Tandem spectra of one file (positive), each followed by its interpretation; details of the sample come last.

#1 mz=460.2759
{(70.0654 0.21) = C4H8N+,(72.0809 0.15) = C4H10N+,(86.0965 1.00) = C5H12N+,(157.1334 0.12) = C8H17N2O+,(159.1130 0.45) = C7H15N2O2+,(161.0922 0.05) = C6H13N2O3+,(185.1286 0.25) = C9H17N2O2+,(187.1078 0.50) = C8H15N2O3+,(274.1750 0.15),(300.1902 0.15)}
C20H38N5O7+; most likely C20H37N5O7 as [M+H]+. No structure assigned. Class: Carboxylic acids and derivatives. RT = 125 s.
Ranked candidates for C20H37N5O7 [M+H]+: CCC(C)C(NC(=O)C(NC(=O)C(N)CO)C(C)C)C(=O)NC(C)C(=O)NC(C)C(=O)O (in silico) (11%); other (89%)

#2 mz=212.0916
{(86.0967 0.09),(89.0597 0.14) = C4H9O2+,(94.0651 0.45) = C6H8N+,(106.0654 0.09) = C7H8N+,(124.0757 0.65) = C7H10NO+,(133.0856 0.05),(134.0601 0.22) = C8H8NO+,(136.0761 0.18) = C8H10NO+,(148.0755 0.28) = C9H10NO+,(150.0915 0.10) = C9H12NO+,(152.0706 1.00) = C8H10NO2+,(154.0862 0.34) = C8H12NO2+,(166.0863 0.35) = C9H12NO2+,(194.0811 0.67) = C10H12NO3+,(195.1233 0.05),(212.0911 0.27) = C10H14NO4+ (precursor)}
C10H14NO4+; most likely C10H13NO4 as [M+H]+. No structure assigned. RT = 126 s

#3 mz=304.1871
{(60.0448 0.08) = C2H6NO+,(70.0654 0.09) = C4H8N+,(72.0810 0.13) = C4H10N+,(84.0807 0.08) = C5H10N+,(86.0965 0.75) = C5H12N+,(87.0553 0.08) = C3H7N2O+,(113.0597 0.23) = C6H9O2+,(120.0809 0.06) = C8H10N+,(131.0815 0.72) = C5H11N2O2+,(146.1175 1.00) = C7H16NO2+,(159.0760 0.19) = C6H11N2O3+,(217.1548 0.09) = C10H21N2O3+}
C13H26N3O5+; most likely C13H25N3O5 as [M+H]+. No structure assigned. Class: Polypeptides. RT = 127 s

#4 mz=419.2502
{(60.0448 0.04) = C2H6NO+,(72.0810 1.00) = C4H10N+,(86.0965 0.05) = C5H12N+,(116.0706 0.10) = C5H10NO2+,(143.0815 0.09) = C6H11N2O2+,(161.0922 0.09) = C6H13N2O3+,(171.0763 0.21) = C7H11N2O3+,(189.0869 0.13) = C7H13N2O4+,(231.1703 0.23) = C11H23N2O3+,(270.1443 0.23) = C12H20N3O4+}
C18H35N4O7+; most likely C18H34N4O7 as [M+H]+. No structure assigned. Class: Carboxylic acids and derivatives. RT = 128 s.
Ranked candidates for C18H34N4O7 [M+H]+: CC(C)CC(NC(=O)C(NC(=O)C(NC(=O)C(N)CO)C(C)O)C(C)C)C(=O)O (22%); CCC(C)C(NC(=O)C(NC(=O)C(NC(=O)C(N)CO)C(C)O)C(C)C)C(=O)O (in silico) (3%); other (75%)

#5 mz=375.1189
{(70.0654 0.12) = C4H8N+,(72.0811 0.07) = C4H10N+,(84.0810 0.07) = C5H10N+,(86.0965 0.14) = C5H12N+,(119.0730 0.34) = C8H9N+•,(120.0807 0.08) = C8H10N+,(129.1021 0.05) = C6H13N2O+,(168.0293 0.07) = C7H6NO4+,(269.0921 0.21) = C15H13N2O3+,(287.1021 0.14) = C15H15N2O4+,(294.0753 0.11) = C17H12NO4+,(296.0905 0.34),(311.1017 0.53) = C17H15N2O4+,(312.0810 0.13),(329.1128 1.00) = C17H17N2O5+,(330.1152 0.08),(357.1093 0.06) = C18H17N2O6+,(358.0919 0.10) = C18H16NO7+,(375.1201 0.09) = C18H19N2O7+ (precursor)}
C18H19N2O7+; most likely C18H18N2O7 as [M+H]+. No structure assigned. Class: Carboxylic acids and derivatives. RT = 130 s

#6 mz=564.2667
{(70.0654 0.42) = C4H8N+,(74.0604 0.16) = C3H8NO+,(84.0446 0.06) = C4H6NO+,(120.0809 0.10) = C8H10N+,(187.1078 1.00) = C8H15N2O3+,(231.1130 0.08) = C13H15N2O2+,(249.1232 0.13) = C13H17N2O3+,(288.1546 0.09) = C12H22N3O5+}
Ion formula C26H38N5O9+; adduct and structure open. Class: Polypeptides. RT = 131 s

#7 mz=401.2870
{(60.0561 0.12),(70.0654 0.52) = C4H8N+,(72.0811 0.21) = C4H10N+,(84.0443 0.05) = C4H6NO+,(86.0965 0.42) = C5H12N+,(88.0758 0.04) = C4H10NO+,(112.0870 0.15) = C5H10N3+,(140.0821 0.07) = C6H10N3O+,(157.1084 0.12) = C6H13N4O+,(171.1492 0.13) = C9H19N2O+,(175.1187 0.05) = C6H15N4O2+,(183.1497 0.11) = C10H19N2O+,(199.1448 0.10) = C10H19N2O2+,(203.1393 0.11) = C9H19N2O3+,(210.1598 0.04) = C11H20N3O+,(225.1713 0.29) = C11H21N4O+,(242.1975 0.04) = C11H24N5O+,(270.1917 0.06) = C12H24N5O2+,(271.1757 0.14) = C12H23N4O3+,(288.2025 0.22) = C12H26N5O3+,(384.2615 0.14) = C18H34N5O4+,(401.2874 1.00) = C18H37N6O4+ (precursor)}
C18H37N6O4+; most likely C18H36N6O4 as [M+H]+. No structure assigned. Class: Polypeptides. RT = 132 s.
Ranked candidates for C18H36N6O4 [M+H]+: Arg-Ile-Ile, CCC(C)C(NC(=O)C(NC(=O)C(N)CCCN=C(N)N)C(C)CC)C(=O)O (8%); Arg-Ile-Leu, CCC(C)C(NC(=O)C(N)CCCN=C(N)N)C(=O)NC(CC(C)C)C(=O)O (4%); Arg-Leu-Ile, CCC(C)C(NC(=O)C(CC(C)C)NC(=O)C(N)CCCN=C(N)N)C(=O)O (4%); other (84%)

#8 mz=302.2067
{(55.0548 0.04) = C4H7+,(70.0655 0.06) = C4H8N+,(72.0811 1.00) = C4H10N+,(84.0811 0.06) = C5H10N+,(86.0965 0.42) = C5H12N+,(132.1020 0.26) = C6H14NO2+,(143.1180 0.58) = C7H15N2O+,(157.1338 0.12) = C8H17N2O+,(171.1130 0.42) = C8H15N2O2+,(185.1284 0.07) = C9H17N2O2+,(189.1239 0.04) = C8H17N2O3+,(203.1393 0.26) = C9H19N2O3+}
C14H28N3O4+; most likely C14H27N3O4 as [M+H]+. No structure assigned. RT = 133 s.
Ranked candidates for C14H27N3O4 [M+H]+: Ala-Val-Ile, CCC(C)C(NC(=O)C(NC(=O)C(C)N)C(C)C)C(=O)O (17%); Ala-Val-Leu, CC(C)CC(NC(=O)C(NC(=O)C(C)N)C(C)C)C(=O)O (12%); other (71%)

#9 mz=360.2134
{(70.0654 0.10) = C4H8N+,(72.0810 0.23) = C4H10N+,(84.0809 0.07) = C5H10N+,(86.0965 1.00) = C5H12N+,(102.0551 0.05) = C4H8NO2+,(129.1022 0.07) = C6H13N2O+,(132.1021 0.10),(143.1178 0.09) = C7H15N2O+,(183.1128 0.11) = C9H15N2O2+,(201.1235 0.27) = C9H17N2O3+,(215.1394 0.13) = C10H19N2O3+,(229.1183 0.25) = C10H17N2O4+,(243.1338 0.12) = C11H19N2O4+,(247.1296 0.13) = C10H19N2O5+}
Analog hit: Leu-Glu | CC(C)CC(N)C(=O)NC(CCC(=O)O)C(=O)O | [M+H]+ | delta +99.0684 | +C5H9NO. Likely C16H29N3O6, observed as [M+H]+. Most simply a valine-size residue added, position undetermined. The link is tentative. RT = 137 s

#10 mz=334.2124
{(70.0655 0.08) = C4H8N+,(72.0811 0.12) = C4H10N+,(84.0808 0.08) = C5H10N+,(86.0965 0.14) = C5H12N+,(110.0713 0.06) = C5H8N3+,(114.0913 0.11) = C6H12NO+,(127.0868 0.11) = C6H11N2O+,(129.1020 0.05) = C6H13N2O+,(147.0441 0.56) = C9H7O2+,(171.1496 0.05) = C9H19N2O+,(175.0898 0.06),(188.1760 0.33) = C9H22N3O+,(204.1021 1.00) = C12H14NO2+,(205.1054 0.07),(317.1855 0.40) = C18H25N2O3+,(334.2123 0.83) = C18H28N3O3+ (precursor)}
C18H28N3O3+; most likely C18H27N3O3 as [M+H]+. No structure assigned. RT = 138 s.
Ranked candidates for C18H27N3O3 [M+H]+: CC(=O)NCCCCNCCCNC(=O)C=Cc1ccc(O)cc1 (in silico) (12%); CC(=O)NCCCNCCCCNC(=O)C=Cc1ccc(O)cc1 (in silico) (8%); other (80%)

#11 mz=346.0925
{(70.0656 0.53) = C4H8N+,(72.0811 0.63),(84.0810 0.87) = C5H10N+,(85.0285 0.11) = C4H5O2+,(86.0965 1.00),(120.0807 0.11) = C8H10N+,(129.1023 0.35),(130.0499 0.09) = C5H8NO3+,(132.1020 0.08),(136.0755 0.30) = C8H10NO+,(187.1074 0.12),(201.1228 0.11),(211.0339 0.10),(212.0689 0.13) = C10H12O5+•,(240.0663 0.58) = C14H10NO3+,(242.0818 0.09) = C14H12NO3+,(268.0606 0.55) = C15H10NO4+,(282.0762 0.92) = C16H12NO4+,(284.0914 0.62) = C16H14NO4+,(286.0707 0.62) = C15H12NO5+,(328.0835 0.41),(346.0926 0.28) = C17H16NO7+ (precursor)}
Precursor ion composition C17H16NO7+; no structure assigned. RT = 139 s

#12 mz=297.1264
{(56.0500 0.36) = C3H6N+,(61.0111 0.11) = C2H5S+,(86.0966 0.04) = C5H12N+,(104.0529 1.00) = C4H10NS+ (piece *C(N)CCSC),(120.0809 0.14) = C8H10N+ phenylalanine immonium,(166.0864 0.15) = C9H12NO2+ (piece *NC(Cc1ccccc1)C(=O)O),(249.1231 0.05) = C13H17N2O3+,(297.1269 0.04) = C14H21N2O3S+ (precursor)}
[M+H]+ of H-Met-Phe-OH (C14H20N2O3S); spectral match. CSCCC(N)C(=O)NC(Cc1ccccc1)C(=O)O. RT = 141 s

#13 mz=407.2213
{(60.0812 0.12) = C3H10N+,(85.0285 1.00) = C4H5O2+,(125.0962 0.21) = C8H13O+,(130.0863 0.07) = C6H12NO2+,(143.1068 0.06) = C8H15O2+,(144.1019 0.11) = C7H14NO2+,(173.1285 0.05) = C8H17N2O2+,(227.1280 0.38) = C12H19O4+,(407.2214 0.77) = C18H35N2O6S+ (precursor)}
C18H35N2O6S+; most likely C18H34N2O6S as [M+H]+. No structure assigned. RT = 143 s.
Ranked candidates for C18H34N2O6S [M+H]+: CCCCCC(CC(=O)OC(CC(=O)[O-])C[N+](C)(C)C)SCC(N)C(=O)O (in silico) (19%); other (81%)

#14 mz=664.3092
{(70.0654 0.24) = C4H8N+,(110.0712 0.45) = C5H8N3+,(120.0809 0.21) = C8H10N+,(136.0758 0.04) = C8H10NO+,(156.0769 1.00) = C6H10N3O2+,(193.0968 0.04) = C10H13N2O2+,(235.1191 0.60) = C11H15N4O2+,(237.1235 0.54) = C12H17N2O3+,(253.1295 0.70) = C11H17N4O3+,(265.1187 0.17) = C13H17N2O4+}
Ion formula C33H42N7O8+; adduct and structure open. RT = 144 s

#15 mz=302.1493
{(70.0654 0.23),(72.0811 0.04),(86.0965 0.12),(99.0805 0.07),(114.0551 0.22),(116.0707 0.23),(130.0652 0.12),(132.0809 0.21) = C9H10N+,(143.1181 0.16),(144.0808 0.15) = C10H10N+,(159.0918 1.00) = C10H11N2+,(160.0952 0.06),(170.0601 0.27) = C11H8NO+,(171.0766 0.06),(172.0755 0.06),(257.1287 0.05) = C15H17N2O2+,(285.1229 0.50) = C16H17N2O3+,(286.1259 0.07),(302.1507 0.07) = C16H20N3O3+ (precursor)}
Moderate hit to trp-pro, NC(Cc1c[nH]c2ccccc12)C(=O)N1CCCC1C(=O)O; C16H19N3O3 as [M+H]+. The formula is firmer than the structure. RT = 147 s

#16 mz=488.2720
{(72.0811 0.30) = C4H10N+,(83.0606 0.11) = C4H7N2+,(84.0445 0.51) = C4H6NO+,(86.0965 0.24) = C5H12N+,(101.0710 1.00) = C4H9N2O+,(102.0550 0.11) = C4H8NO2+,(129.0659 0.11) = C5H9N2O2+,(132.1019 0.24) = C6H14NO2+,(138.0916 0.06) = C8H12NO+,(156.1020 0.05) = C8H14NO2+,(183.1129 0.69) = C9H15N2O2+,(196.1443 0.07) = C10H18N3O+,(197.1286 0.37) = C10H17N2O2+,(201.1235 0.40) = C9H17N2O3+,(211.1079 0.29) = C10H15N2O3+,(228.1346 0.10) = C10H18N3O3+,(229.1187 0.06) = C10H17N2O4+,(242.1500 0.83) = C11H20N3O3+,(243.1337 0.61) = C11H19N2O4+,(260.1603 0.29) = C11H22N3O4+,(339.1666 0.31) = C15H23N4O5+,(357.1764 0.07) = C15H25N4O6+}
C21H38N5O8+; most likely C21H37N5O8 as [M+H]+. No structure assigned. RT = 147 s

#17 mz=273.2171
{(69.0702 0.06) = C5H9+,(70.0655 0.08) = C4H8N+,(72.0811 0.07) = C4H10N+,(84.0809 0.21) = C5H10N+,(84.9597 0.06),(86.0965 1.00) = C5H12N+,(87.1001 0.04),(110.0717 0.05),(120.0807 0.12) = C8H10N+,(129.1021 0.06) = C6H13N2O+,(170.1172 0.05) = C9H16NO2+,(232.9276 0.24),(237.1959 0.08) = C14H25N2O+,(238.1789 0.05),(250.9388 0.18),(255.2060 0.08) = C14H27N2O2+,(256.1902 0.05) = C14H26NO3+,(273.2174 0.77) = C14H29N2O3+ (precursor)}
C14H29N2O3+; most likely C14H28N2O3 as [M+H]+. No structure assigned. Class: Fatty Acyls. RT = 148 s.
Ranked candidates for C14H28N2O3 [M+H]+: NCCCCCNC(=O)CCCCCCCC(=O)O (in silico) (20%); other (80%)

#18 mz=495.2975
{(70.0656 0.32) = C4H8N+,(72.0811 0.06) = C4H10N+,(84.0809 0.29) = C5H10N+,(86.0967 0.20) = C5H12N+,(98.0965 0.18) = C6H12N+,(100.0756 0.26) = C5H10NO+,(101.0717 0.04) = C4H9N2O+,(112.1121 0.22) = C7H14N+,(120.0809 0.06) = C8H10N+,(129.1383 0.04) = C7H17N2+,(136.0761 0.05) = C8H10NO+,(155.1177 0.21) = C8H15N2O+,(169.1335 0.04) = C9H17N2O+,(187.1073 0.06) = C8H15N2O3+,(225.0911 0.05) = C15H13O2+,(252.0732 0.05),(271.0969 0.07),(421.2103 0.04),(452.2531 0.06) = C26H34N3O4+,(466.2696 0.16) = C27H36N3O4+,(478.2708 0.05) = C28H36N3O4+,(495.2971 1.00) = C28H39N4O4+ (precursor)}
C28H39N4O4+; most likely C28H38N4O4 as [M+H]+. No structure assigned. RT = 149 s.
Ranked candidates for C28H38N4O4 [M+H]+: O=C1CC2NCCCNCCCCN(CCCN1)C(=O)CCc1ccc(O)c(c1)Oc1ccc2cc1 (in silico) (13%); O=C1CC(c2ccc(O)cc2)NCCCNCCCCN(C(=O)C=Cc2ccc(O)cc2)CCCN1 (3%); other (84%)

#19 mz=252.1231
{(71.0495 0.07) = C4H7O+ (piece *C(=O)CCC),(84.0810 0.04),(86.0966 0.06),(119.0493 0.07) = C8H7O+,(123.0443 0.06) = C7H7O2+,(136.0758 1.00) = C8H10NO+ tyrosine immonium,(147.0441 0.05) = C9H7O2+,(165.0548 0.49) = C9H9O3+ (piece *C(Cc1ccc(O)cc1)C(=O)O),(182.0813 0.62) = C9H12NO3+ (piece *NC(Cc1ccc(O)cc1)C(=O)O),(206.1177 0.07) = C12H16NO2+}
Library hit: Tyr-C4:0; C13H17NO4; [M+H]+; CCCC(=O)NC(Cc1ccc(O)cc1)C(=O)O. Isomers are not excluded. RT = 150 s

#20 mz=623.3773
{(70.0654 0.53) = C4H8N+,(86.0965 0.12) = C5H12N+,(98.0600 0.21) = C5H8NO+,(126.0550 0.29) = C6H8NO2+,(167.1183 0.07) = C9H15N2O+,(195.1127 0.17) = C10H15N2O2+,(199.1806 0.07) = C11H23N2O+,(203.1026 0.45) = C8H15N2O4+,(227.1755 0.05) = C12H23N2O2+,(300.1548 0.52) = C13H22N3O5+,(301.1585 0.05),(397.2085 1.00) = C18H29N4O6+,(398.2118 0.10)}
C30H51N6O8+; most likely C30H50N6O8 as [M+H]+. No structure assigned. RT = 150 s

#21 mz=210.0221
{(136.0394 0.01) = C7H6NO2+,(148.0216 0.11) = C8H6NS+,(164.0163 0.01) = C8H6NOS+,(192.0114 0.21) = C9H6NO2S+,(192.0650 0.01),(193.0145 0.01),(210.0221 1.00) = C9H8NO3S+ (precursor)}
C9H8NO3S+; most likely C9H7NO3S as [M+H]+. No structure assigned. RT = 152 s

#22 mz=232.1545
{(55.0547 0.07) = C4H7+,(62.0605 0.06) = C2H8NO+,(70.0654 0.14) = C4H8N+,(72.0811 1.00) = C4H10N+,(73.0844 0.07),(84.0808 0.04) = C5H10N+,(86.0965 0.21) = C5H12N+,(132.1021 0.05) = C6H14NO2+,(188.0139 0.06),(196.1333 0.18) = C11H18NO2+,(214.1450 0.30)}
Ion formula C11H22NO4+; adduct and structure open. RT = 153 s

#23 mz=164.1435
{(94.0652 0.01) = C6H8N+,(108.0808 0.01) = C7H10N+,(116.9661 0.01),(120.0807 0.03) = C8H10N+,(121.0891 0.01),(122.0964 0.04) = C8H12N+,(123.1052 0.01),(134.0962 0.01) = C9H12N+,(135.1042 0.11) = C9H13N+•,(136.1122 0.15) = C9H14N+,(137.1158 0.01),(139.9823 0.01),(140.9819 0.01),(141.9783 0.02),(149.1200 0.03) = C10H15N+•,(164.1435 1.00) = C11H18N+ (precursor)}
C11H18N+; most likely C11H17N as [M+H]+. No structure assigned. RT = 154 s

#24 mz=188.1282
{(71.0494 0.17) = C4H7O+,(72.0811 1.00) = C4H10N+,(118.0862 0.48) = C5H12NO2+,(142.1227 0.08) = C8H16NO+}
C9H18NO3+; most likely C9H17NO3 as [M+H]+. No structure assigned. Class: Carboxylic acids and derivatives. RT = 154 s.
Ranked candidates for C9H17NO3 [M+H]+: 2-(butanoylamino)pentanoic acid, CCCC(=O)NC(CCC)C(=O)O (6%); 3-methyl-2-(2-methylpropanoylamino)butanoic acid, CC(C)C(=O)NC(C(=O)O)C(C)C (6%); Val-C4:0, CCCC(=O)NC(C(=O)O)C(C)C (in silico) (4%); other (84%)

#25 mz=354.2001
{(56.0498 0.04) = C3H6N+,(70.0654 0.49) = C4H8N+,(72.0811 0.16) = C4H10N+,(84.0809 0.40) = C5H10N+,(86.0965 0.56) = C5H12N+,(93.8870 0.04),(110.0713 0.10) = C5H8N3+,(120.0809 0.20) = C8H10N+,(128.0325 0.05) = C3H7NNaO3+,(129.1023 0.17) = C6H13N2O+,(136.0759 0.19) = C8H10NO+,(241.1170 0.32) = C9H18N2NaO4+,(249.1019 0.05),(270.8286 0.04),(308.8991 0.06),(354.2004 1.00) = C15H29N3NaO5+ (precursor)}
C15H29N3NaO5+; most likely C15H29N3O5 as [M+Na]+. No structure assigned. RT = 154 s

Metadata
Source: Homo sapiens
Acquired on: Q Exactive
Preparation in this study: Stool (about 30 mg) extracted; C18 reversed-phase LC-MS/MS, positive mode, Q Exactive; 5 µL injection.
Material: feces
Method: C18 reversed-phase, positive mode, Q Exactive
Clinical group: inflammatory bowel disease
Data set: SEED - Hyperbaric
